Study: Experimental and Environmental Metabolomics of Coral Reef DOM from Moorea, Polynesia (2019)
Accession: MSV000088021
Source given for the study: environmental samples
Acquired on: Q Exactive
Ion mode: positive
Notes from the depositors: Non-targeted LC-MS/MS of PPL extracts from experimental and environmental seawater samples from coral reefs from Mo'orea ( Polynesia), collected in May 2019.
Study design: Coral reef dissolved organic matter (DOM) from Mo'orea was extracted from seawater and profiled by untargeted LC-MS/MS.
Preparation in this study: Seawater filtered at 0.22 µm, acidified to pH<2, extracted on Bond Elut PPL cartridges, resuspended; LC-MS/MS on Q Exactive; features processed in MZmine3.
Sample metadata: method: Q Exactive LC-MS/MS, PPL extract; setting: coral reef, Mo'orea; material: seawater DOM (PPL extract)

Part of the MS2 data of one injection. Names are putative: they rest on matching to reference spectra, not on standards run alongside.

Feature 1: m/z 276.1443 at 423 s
87.0442 308 C4H7O2+
155.0704 999 C8H11O3+
173.0810 214 C8H13O4+
241.1072 108 C12H17O5+ loss of H2O + NH3
259.1179 578 C12H19O6+ loss of NH3
276.1450 178 C12H22NO6+ (precursor)
Call: Composition C12H22NO6+; not identified further. Estimated probability 1.00.

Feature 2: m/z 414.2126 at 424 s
183.1016 310 C10H15O3+
255.1382 305 C17H19O2+
259.1331 344
273.1486 386 C17H21O3+
283.1328 303 C18H19O3+
287.1278 294 C17H19O4+
301.1437 554 C18H21O4+
315.1593 318 C19H23O4+ loss of CH9NO4
319.1542 570 C18H23O5+ loss of C2H9NO3
329.1383 326 C19H21O5+ loss of CH11NO3
333.1696 632 C19H25O5+ loss of CH7NO3
347.1494 579 C19H23O6+ loss of CH9NO2
351.1811 441 C19H27O6+ loss of CH5NO2
361.1644 618 C20H25O6+ loss of 2 H2O + NH3
361.2024 305
365.1598 484 C19H25O7+ loss of CH7NO
379.1753 999 C20H27O7+ loss of H2O + NH3
397.1907 391
Call: Likely formula C20H28O8 ([M+NH4]+, ion C20H32NO8+). Estimated probability 0.95.

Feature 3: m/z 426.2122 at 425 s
87.0442 442 C4H7O2+
117.0547 999 C5H9O3+
223.1171 114 C9H19O6+
285.1490 148 C18H21O3+
299.1646 105 C19H23O3+
309.1540 314 C13H25O8+
313.1440 172 C19H21O4+
317.1389 103 C18H21O5+
327.1604 143 C20H23O4+ loss of CH9NO4
331.1547 209 C19H23O5+ loss of C2H9NO3
345.1703 249 C20H25O5+ loss of CH7NO3
349.1655 127 C19H25O6+ loss of C2H7NO2
359.1497 193 C20H23O6+ loss of CH9NO2
363.1810 180 C20H27O6+ loss of CH5NO2
373.1645 190 C21H25O6+ loss of 2 H2O + NH3
377.1622 191
391.1757 426 C21H27O7+ loss of H2O + NH3
409.1901 224
Call: Likely formula C21H28O8 ([M+NH4]+, ion C21H32NO8+). Estimated probability 0.95.

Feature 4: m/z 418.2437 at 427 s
83.0493 70 C5H7O+
99.0441 32
101.0598 222 C5H9O2+
111.0441 472 C6H7O2+
116.0708 26
119.0857 24
129.0547 561 C6H9O3+
135.0804 31
147.0653 305 C6H11O4+
183.1017 259 C10H15O3+
201.1122 999 C10H17O4+
255.1594 56 C14H23O4+
305.1387 24
311.1491 39
329.1598 98 C16H25O7+ loss of C4H11NO
351.1432 29
369.1567 27
401.2181 254 C20H33O8+ loss of NH3
Call: Composition C20H36NO8+; not identified further. Estimated probability 1.00.

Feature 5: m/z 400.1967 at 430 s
99.0442 650 C5H7O2+
227.1075 332
245.1174 399
259.1335 488 C16H19O3+
273.1125 367 C16H17O4+
287.1282 561 C17H19O4+
291.1233 308 C16H19O5+
305.1387 645 C17H21O5+ loss of C2H9NO3
319.1544 574 C18H23O5+ loss of CH7NO3
323.1494 358 C17H23O6+ loss of C2H7NO2
333.1336 669 C18H21O6+ loss of CH9NO2
337.1649 510 C18H25O6+ loss of CH5NO2
347.1486 445 C19H23O6+ loss of 2 H2O + NH3
347.1861 463
351.1442 734 C18H23O7+ loss of CH7NO
365.1593 999 C19H25O7+ loss of H2O + NH3
365.1976 482
383.1704 528 C19H27O8+ loss of NH3
Call: Likely formula C19H26O8 ([M+NH4]+, ion C19H30NO8+). Estimated probability 0.97.

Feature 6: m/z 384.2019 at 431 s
159.1171 302 C12H15+
215.1432 256 C15H19O+
229.1228 319
243.1384 354 C16H19O2+
271.1331 351 C17H19O3+
285.1488 255 C18H21O3+ loss of CH9NO4
289.1437 447 C17H21O4+ loss of C2H9NO3
303.1594 569 C18H23O4+ loss of CH7NO3
307.1542 632 C17H23O5+ loss of C2H7NO2
317.1386 367 C18H21O5+ loss of CH9NO2
321.1700 533 C18H25O5+ loss of CH5NO2
331.1541 453 C19H23O5+ loss of 2 H2O + NH3
331.1909 319
335.1494 414 C18H23O6+ loss of CH7NO
349.1648 999 C19H25O6+ loss of H2O + NH3
349.2018 401
367.1376 252
367.1756 686 C19H27O7+ loss of NH3
Call: Likely formula C19H26O7 ([M+NH4]+, ion C19H30NO7+). Estimated probability 0.97.

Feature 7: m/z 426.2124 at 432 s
89.0598 259 C4H9O2+
157.1223 292 C9H17O2+
243.1381 233 C16H19O2+
271.1330 225
285.1487 323 C18H21O3+
299.1282 226 C18H19O4+
303.1593 253 C18H23O4+
313.1438 367 C19H21O4+
327.1593 255 C20H23O4+ loss of CH9NO4
331.1544 454 C19H23O5+ loss of C2H9NO3
341.1382 229 C20H21O5+ loss of CH11NO3
345.1702 467 C20H25O5+ loss of CH7NO3
359.1493 394 C20H23O6+ loss of CH9NO2
363.1807 431 C20H27O6+ loss of CH5NO2
373.1642 416 C21H25O6+ loss of 2 H2O + NH3
377.1601 404 C20H25O7+ loss of CH7NO
391.1753 999 C21H27O7+ loss of H2O + NH3
409.1885 511
Call: Likely formula C21H28O8 ([M+NH4]+, ion C21H32NO8+). Estimated probability 0.96.

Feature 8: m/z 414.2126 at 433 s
241.1229 330
259.1328 361
273.1489 472 C17H21O3+
287.1281 368 C17H19O4+
301.1438 601 C18H21O4+
305.1385 311 C17H21O5+
315.1593 316 C19H23O4+ loss of CH9NO4
319.1542 696 C18H23O5+ loss of C2H9NO3
329.1387 413 C19H21O5+ loss of CH11NO3
333.1700 583 C19H25O5+ loss of CH7NO3
337.1652 312 C18H25O6+ loss of C2H7NO2
347.1491 653 C19H23O6+ loss of CH9NO2
351.1808 407 C19H27O6+ loss of CH5NO2
361.1646 596 C20H25O6+ loss of 2 H2O + NH3
361.2022 309
365.1598 601 C19H25O7+ loss of CH7NO
379.1751 999 C20H27O7+ loss of H2O + NH3
397.1895 504
Call: Likely formula C20H28O8 ([M+NH4]+, ion C20H32NO8+). Estimated probability 0.96.

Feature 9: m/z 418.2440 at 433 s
83.0493 55 C5H7O+
101.0598 207 C5H9O2+
107.0857 25
111.0442 473 C6H7O2+
129.0547 519 C6H9O3+
135.0806 234 C9H11O+
147.0653 267 C6H11O4+
161.0963 36
173.0960 47 C12H13O+
183.1018 261 C10H15O3+
201.1123 999 C10H17O4+
209.1172 75 C12H17O3+
251.1636 24
255.1593 52 C14H23O4+
311.1490 27
329.1600 98 C16H25O7+ loss of C4H11NO
376.2128 80
401.2180 260 C20H33O8+ loss of NH3
Call: Composition C20H36NO8+; not identified further. Estimated probability 1.00.

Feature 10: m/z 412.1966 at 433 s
99.0441 487 C5H7O2+
257.1174 332
271.1332 437 C17H19O3+
289.1438 366 C17H21O4+
299.1280 388 C18H19O4+
299.1642 363 C19H23O3+
317.1384 632 C18H21O5+ loss of C2H9NO3
331.1542 515 C19H23O5+ loss of CH7NO3
331.1911 348
335.1491 385 C18H23O6+ loss of C2H7NO2
345.1333 537 C19H21O6+ loss of CH9NO2
349.1646 549 C19H25O6+ loss of CH5NO2
359.1485 374 C20H23O6+ loss of 2 H2O + NH3
359.1865 504
363.1442 699 C19H23O7+ loss of CH7NO
377.1593 999 C20H25O7+ loss of H2O + NH3
377.1975 579
395.1702 781 C20H27O8+ loss of NH3
Call: Likely formula C20H26O8 ([M+NH4]+, ion C20H30NO8+). Estimated probability 0.96.

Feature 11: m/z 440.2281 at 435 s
89.0599 350 C4H9O2+
99.0440 352 C5H7O2+
145.1013 340 C11H13+
285.1486 331
327.1594 479 C20H23O4+
341.1755 430 C21H25O4+ loss of CH9NO4
345.1328 348 C19H21O6+ loss of C3H13NO2
345.1704 556 C20H25O5+ loss of C2H9NO3
355.1544 346 C21H23O5+ loss of CH11NO3
359.1859 690 C21H27O5+ loss of CH7NO3
373.1655 544 C21H25O6+ loss of CH9NO2
377.1588 331 C20H25O7+ loss of C2H9NO
387.1802 678 C22H27O6+ loss of 2 H2O + NH3
391.1809 391
405.1523 459
405.1914 999 C22H29O7+ loss of H2O + NH3
423.1609 341
423.2122 486
Call: Likely formula C22H30O8 ([M+NH4]+, ion C22H34NO8+). Estimated probability 0.95.

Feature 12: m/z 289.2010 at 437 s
79.0544 149 C6H7+
81.0700 153 C6H9+
85.1013 127 C6H13+
95.0855 200 C7H11+
97.0648 139 C6H9O+
99.0804 129 C6H11O+
113.0960 122 C7H13O+
119.0855 141 C9H11+
129.0546 197 C6H9O3+
137.0597 143 C8H9O2+
137.0960 126 C9H13O+
155.1066 162 C9H15O2+
161.1325 114 C12H17+
175.1481 182 C13H19+
179.1430 131 C12H19O+
193.1586 914 C13H21O+ loss of C2H8O4
221.1536 999 C14H21O2+ loss of CH8O3
239.1641 325 C14H23O3+ loss of CH6O2
Call: Likely formula C15H28O5 ([M+H]+, ion C15H29O5+). Estimated probability 1.00.

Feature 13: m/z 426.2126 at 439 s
243.1381 281 C16H19O2+
271.1333 348
285.1490 436 C18H21O3+
299.1280 275 C18H19O4+
313.1437 487 C19H21O4+
317.1383 289 C18H21O5+
327.1597 283 C20H23O4+ loss of CH9NO4
331.1544 630 C19H23O5+ loss of C2H9NO3
341.1386 258 C20H21O5+ loss of CH11NO3
345.1700 547 C20H25O5+ loss of CH7NO3
349.1652 290 C19H25O6+ loss of C2H7NO2
359.1495 521 C20H23O6+ loss of CH9NO2
363.1808 430 C20H27O6+ loss of CH5NO2
373.1643 516 C21H25O6+ loss of 2 H2O + NH3
373.2028 287
377.1602 482 C20H25O7+ loss of CH7NO
391.1754 999 C21H27O7+ loss of H2O + NH3
409.1893 606
Call: Likely formula C21H28O8 ([M+NH4]+, ion C21H32NO8+). Estimated probability 0.98.

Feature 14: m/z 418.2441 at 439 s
83.0493 58 C5H7O+
89.0600 23
101.0598 229 C5H9O2+
107.0855 23
111.0442 490 C6H7O2+
119.0855 20
129.0547 568 C6H9O3+
135.0802 25
147.0653 294 C6H11O4+
183.1018 279 C10H15O3+
201.1123 999 C10H17O4+
255.1595 57 C14H23O4+
311.1486 37
329.1596 99 C16H25O7+ loss of C4H11NO
401.2182 267 C20H33O8+ loss of NH3
Call: Composition C20H36NO8+; not identified further. Estimated probability 1.00.

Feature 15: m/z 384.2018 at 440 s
99.0442 145 C5H7O2+
224.1284 999 C12H18NO3+
229.1229 204
243.1383 202 C16H19O2+
252.1235 151 C13H18NO4+
261.1487 147 C16H21O3+
271.1332 209 C17H19O3+
289.1440 275 C17H21O4+ loss of C2H9NO3
303.1593 226 C18H23O4+ loss of CH7NO3
307.1543 227 C17H23O5+ loss of C2H7NO2
317.1387 258 C18H21O5+ loss of CH9NO2
321.1699 327 C18H25O5+ loss of CH5NO2
331.1540 261 C19H23O5+ loss of 2 H2O + NH3
331.1907 234
335.1493 266 C18H23O6+ loss of CH7NO
349.1648 549 C19H25O6+ loss of H2O + NH3
349.2018 197
367.1756 434 C19H27O7+ loss of NH3
Call: Composition C19H30NO7+; not identified further. Estimated probability 1.00.

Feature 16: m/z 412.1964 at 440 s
99.0441 872 C5H7O2+
229.1227 346 C15H17O2+
271.1331 434 C17H19O3+
299.1280 502 C18H19O4+
299.1643 383 C19H23O3+
303.1593 355 C18H23O4+
317.1385 757 C18H21O5+ loss of C2H9NO3
331.1541 524 C19H23O5+ loss of CH7NO3
331.1910 360
335.1490 451 C18H23O6+ loss of C2H7NO2
345.1334 446 C19H21O6+ loss of CH9NO2
349.1647 631 C19H25O6+ loss of CH5NO2
359.1486 386 C20H23O6+ loss of 2 H2O + NH3
359.1858 506
363.1441 639 C19H23O7+ loss of CH7NO
377.1591 999 C20H25O7+ loss of H2O + NH3
377.1976 638
395.1682 881
Call: Likely formula C20H26O8 ([M+NH4]+, ion C20H30NO8+). Estimated probability 0.96.

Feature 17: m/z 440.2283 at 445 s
97.0649 238 C6H9O+
115.0755 999 C6H11O2+
117.0911 456 C6H13O2+
120.0809 175
136.1122 239
175.1331 170 C9H19O3+
327.1593 190 C20H23O4+
341.1752 155 C21H25O4+ loss of CH9NO4
345.1700 202 C20H25O5+ loss of C2H9NO3
359.1853 248 C21H27O5+ loss of CH7NO3
373.1666 176
377.1587 130 C20H25O7+ loss of C2H9NO
377.1971 164 C21H29O6+ loss of CH5NO2
387.1787 227
391.1808 144
405.1931 392
423.1612 132
423.2117 191
Call: Composition C22H34NO8+; not identified further. Estimated probability 0.99.

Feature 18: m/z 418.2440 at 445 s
83.0493 60 C5H7O+
89.0597 26
101.0598 201 C5H9O2+
111.0442 453 C6H7O2+
119.0857 21
129.0547 523 C6H9O3+
135.0805 25
147.0653 290 C6H11O4+
183.1018 260 C10H15O3+
201.1123 999 C10H17O4+
255.1595 55 C14H23O4+
311.1487 32
329.1599 105 C16H25O7+ loss of C4H11NO
401.2183 271 C20H33O8+ loss of NH3
Call: Composition C20H36NO8+; not identified further. Estimated probability 1.00.

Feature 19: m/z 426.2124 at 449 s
271.1331 307
285.1489 349 C18H21O3+
299.1281 298 C18H19O4+
303.1593 269 C18H23O4+
313.1434 448 C19H21O4+
317.1384 282 C18H21O5+
327.1591 287 C20H23O4+ loss of CH9NO4
331.1543 655 C19H23O5+ loss of C2H9NO3
345.1701 487 C20H25O5+ loss of CH7NO3
349.1650 412 C19H25O6+ loss of C2H7NO2
359.1493 571 C20H23O6+ loss of CH9NO2
363.1806 627 C20H27O6+ loss of CH5NO2
373.1643 413 C21H25O6+ loss of 2 H2O + NH3
373.2023 307
377.1598 677 C20H25O7+ loss of CH7NO
391.1751 999 C21H27O7+ loss of H2O + NH3
391.2140 270
409.1873 780 C21H29O8+ loss of NH3
Call: Likely formula C21H28O8 ([M+NH4]+, ion C21H32NO8+). Estimated probability 0.94.

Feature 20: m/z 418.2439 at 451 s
83.0493 54 C5H7O+
89.0598 25
101.0598 202 C5H9O2+
111.0442 474 C6H7O2+
129.0547 540 C6H9O3+
135.0805 22
147.0653 271 C6H11O4+
183.1018 256 C10H15O3+
201.1123 999 C10H17O4+
223.1324 47 C13H19O3+
251.1277 37
255.1594 57 C14H23O4+
311.1491 35
329.1598 113 C16H25O7+ loss of C4H11NO
358.1655 25
383.2064 22
386.1609 35
401.2183 270 C20H33O8+ loss of NH3
Call: Composition C20H36NO8+; not identified further. Estimated probability 1.00.

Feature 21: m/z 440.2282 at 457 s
229.1227 287 C15H17O2+
285.1484 373
299.1646 407 C19H23O3+
313.1437 376 C19H21O4+
313.1805 304 C20H25O3+
327.1595 526 C20H23O4+
331.1544 321 C19H23O5+
341.1746 358 C21H25O4+ loss of CH9NO4
345.1703 600 C20H25O5+ loss of C2H9NO3
355.1541 338 C21H23O5+ loss of CH11NO3
359.1855 510 C21H27O5+ loss of CH7NO3
363.1812 309 C20H27O6+ loss of C2H7NO2
373.1648 495 C21H25O6+ loss of CH9NO2
377.1998 410
387.1791 592 C22H27O6+ loss of 2 H2O + NH3
391.1807 440
405.1922 999 C22H29O7+ loss of H2O + NH3
423.2089 563
Call: Likely formula C22H30O8 ([M+NH4]+, ion C22H34NO8+). Estimated probability 0.96.

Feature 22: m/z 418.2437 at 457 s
83.0494 62 C5H7O+
89.0599 30
101.0598 200 C5H9O2+
107.0856 21
111.0441 489 C6H7O2+
129.0547 543 C6H9O3+
147.0653 323 C6H11O4+
165.0914 22
183.1018 257 C10H15O3+
201.1122 999 C10H17O4+
255.1594 62 C14H23O4+
311.1491 26
329.1598 100 C16H25O7+ loss of C4H11NO
401.2181 261 C20H33O8+ loss of NH3
Call: Composition C20H36NO8+; not identified further. Estimated probability 1.00.

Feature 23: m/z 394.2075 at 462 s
87.0442 999 C4H7O2+
101.0598 574 C5H9O2+
119.0704 579 C5H11O3+
155.0704 897 C8H11O3+
173.0812 432 C8H13O4+
187.0966 141 C9H15O4+
191.0914 93 C8H15O5+
205.1070 472 C9H17O5+
259.1175 224 C12H19O6+
291.1439 184 C13H23O7+
313.1804 104
331.1543 91
331.1911 137
341.1753 122
359.1485 121
359.1864 230
377.1593 159
377.1972 184
Call: Likely formula C17H28O9 ([M+NH4]+, ion C17H32NO9+). Likely class: Carboxylic acids and derivatives. Estimated probability 0.99.

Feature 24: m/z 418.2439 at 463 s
83.0494 57 C5H7O+
89.0598 25
101.0598 211 C5H9O2+
111.0442 475 C6H7O2+
119.0855 20
129.0547 529 C6H9O3+
135.0803 21
147.0653 288 C6H11O4+
183.1018 267 C10H15O3+
201.1123 999 C10H17O4+
255.1592 58 C14H23O4+
311.1483 32
329.1599 98 C16H25O7+ loss of C4H11NO
401.2180 274 C20H33O8+ loss of NH3
Call: Composition C20H36NO8+; not identified further. Estimated probability 1.00.

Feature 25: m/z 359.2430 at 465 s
81.0701 273 C6H9+
95.0493 337 C6H7O+
95.0856 183 C7H11+
99.0805 225 C6H11O+
107.0857 187 C8H11+
109.0649 418 C7H9O+
121.1013 302 C9H13+
123.0805 542 C8H11O+
127.0755 270 C7H11O2+
139.1118 175 C9H15O+
149.0962 185 C10H13O+
159.1170 194 C12H15+
177.1275 187 C12H17O+
219.1381 196
251.1640 351
273.1852 327 C18H25O2+ loss of CH10O4
291.1957 999 C18H27O3+ loss of CH8O3
305.2114 307 C19H29O3+ loss of 3 H2O
Call: Likely formula C19H34O6 ([M+H]+, ion C19H35O6+). Likely class: Fatty Acyls. Estimated probability 0.97.

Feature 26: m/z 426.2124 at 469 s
135.0804 340 C9H11O+
229.1226 342 C15H17O2+
285.1488 442 C18H21O3+
299.1282 428 C18H19O4+
303.1597 400 C18H23O4+
313.1439 495 C19H21O4+
317.1386 340 C18H21O5+
331.1542 664 C19H23O5+ loss of C2H9NO3
345.1703 422 C20H25O5+ loss of CH7NO3
349.1649 400 C19H25O6+ loss of C2H7NO2
359.1491 631 C20H23O6+ loss of CH9NO2
363.1809 491 C20H27O6+ loss of CH5NO2
373.1640 446 C21H25O6+ loss of 2 H2O + NH3
373.2025 325
377.1598 686 C20H25O7+ loss of CH7NO
391.1750 999 C21H27O7+ loss of H2O + NH3
391.2142 355
409.1852 574 C21H29O8+ loss of NH3
Call: Likely formula C21H28O8 ([M+NH4]+, ion C21H32NO8+). Estimated probability 0.98.

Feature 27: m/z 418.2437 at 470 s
83.0493 57 C5H7O+
89.0598 24
101.0598 208 C5H9O2+
111.0442 460 C6H7O2+
119.0857 22
129.0547 511 C6H9O3+
147.0653 276 C6H11O4+
183.1018 253 C10H15O3+
201.1123 999 C10H17O4+
255.1596 57 C14H23O4+
311.1499 28
329.1599 113 C16H25O7+ loss of C4H11NO
401.2183 261 C20H33O8+ loss of NH3
Call: Composition C20H36NO8+; not identified further. Estimated probability 1.00.

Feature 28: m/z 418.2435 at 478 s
83.0493 59 C5H7O+
89.0599 26
101.0598 227 C5H9O2+
111.0441 528 C6H7O2+
129.0547 549 C6H9O3+
135.0804 21
147.0653 289 C6H11O4+
183.1017 271 C10H15O3+
192.1384 68 C12H18NO+
201.1122 999 C10H17O4+
227.1464 32
255.1594 54 C14H23O4+
311.1490 35
329.1594 95 C16H25O7+ loss of C4H11NO
401.2180 247 C20H33O8+ loss of NH3
Call: Composition C20H36NO8+; not identified further. Estimated probability 1.00.

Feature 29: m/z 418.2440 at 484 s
83.0493 58 C5H7O+
101.0598 206 C5H9O2+
111.0441 455 C6H7O2+
129.0547 513 C6H9O3+
147.0653 295 C6H11O4+
183.1018 247 C10H15O3+
201.1122 999 C10H17O4+
224.1648 23
255.1591 57 C14H23O4+
311.1489 30
329.1599 111
401.2181 258 C20H33O8+ loss of NH3
Call: [M+NH4]+ of C20H32O8. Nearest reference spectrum (AA-BD)2 cylic, O=C1CCCCC(=O)OCCCCOC(=O)CCCCC(=O)OCCCCO1; the fit is partial, so an isomer is as likely.
